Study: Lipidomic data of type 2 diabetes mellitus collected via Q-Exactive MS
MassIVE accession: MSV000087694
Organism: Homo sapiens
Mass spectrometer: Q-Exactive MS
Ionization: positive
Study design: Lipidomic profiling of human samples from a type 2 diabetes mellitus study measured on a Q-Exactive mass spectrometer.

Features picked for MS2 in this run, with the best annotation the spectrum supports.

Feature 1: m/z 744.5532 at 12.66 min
peak 60.0815 39
peak 86.0968 175 C5H12N+
peak 124.9997 92 C2H6O4P+
peak 184.0730 999 C5H15NO4P+
peak 185.0766 22
peak 744.5521 108 C41H79NO8P+ (precursor)
The ion is C41H79NO8P+. Likely class: Glycerophospholipids. (p = 0.99)

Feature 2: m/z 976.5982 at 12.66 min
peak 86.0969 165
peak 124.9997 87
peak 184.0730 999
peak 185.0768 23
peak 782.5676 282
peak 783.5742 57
Unassigned.

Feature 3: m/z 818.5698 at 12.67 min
peak 60.0815 24
peak 67.0548 209 C5H7+
peak 69.0704 92 C5H9+
peak 71.0735 21
peak 79.0548 42 C6H7+
peak 81.0704 214 C6H9+
peak 83.0860 75 C6H11+
peak 86.0968 251 C5H12N+
peak 87.1002 23
peak 93.0702 91 C7H9+
peak 95.0858 208 C7H11+
peak 97.1014 60 C7H13+
peak 102.0552 300 C4H8NO2+
peak 107.0857 56 C8H11+
peak 109.1012 80 C8H13+
peak 111.1170 23
peak 121.1010 83 C9H13+
peak 123.1169 47 C9H15+
peak 124.9995 143 C2H6O4P+
peak 135.1167 52 C10H15+
peak 149.1320 21
peak 184.0730 999 C5H15NO4P+
peak 185.0764 133
peak 186.0774 40
peak 601.5183 489
peak 602.5204 343
peak 603.5262 21
peak 818.5654 60 C47H81NO8P+ (precursor)
Precursor ion composition C47H81NO8P+; no structure assigned.

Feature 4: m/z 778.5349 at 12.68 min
peak 57.0706 65 C4H9+
peak 67.0549 88 C5H7+
peak 69.0705 46 C5H9+
peak 71.0736 78
peak 71.0861 65 C5H11+
peak 79.0548 70 C6H7+
peak 81.0704 92 C6H9+
peak 83.0859 34
peak 85.1017 45 C6H13+
peak 86.0969 626 C5H12N+
peak 91.0546 41 C7H7+
peak 93.0703 109 C7H9+
peak 95.0859 110 C7H11+
peak 107.0857 62 C8H11+
peak 109.1013 47 C8H13+
peak 121.1010 51 C9H13+
peak 123.1168 25
peak 124.9997 38
peak 146.9814 999 C2H5NaO4P+
peak 184.0730 328
peak 313.2739 28
peak 463.2233 34
peak 573.4849 105 C35H66NaO4+
peak 595.4688 306
peak 596.4703 42
peak 719.4603 228
peak 720.4626 29
peak 778.5340 838 C42H78NNaO8P+ (precursor)
C42H78NNaO8P+; most likely C42H78NO8P as [M+Na]+. No structure assigned. Likely class: Glycerophospholipids. (p = 0.95)

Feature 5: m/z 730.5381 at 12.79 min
peak 60.0815 35
peak 86.0969 167 C5H12N+
peak 124.9998 78 C2H6O4P+
peak 184.0731 999 C5H15NO4P+
peak 730.5354 112 C40H77NO8P+ (precursor)
Level 3: PC 32:2 | C40H76NO8P | [M+H]+.
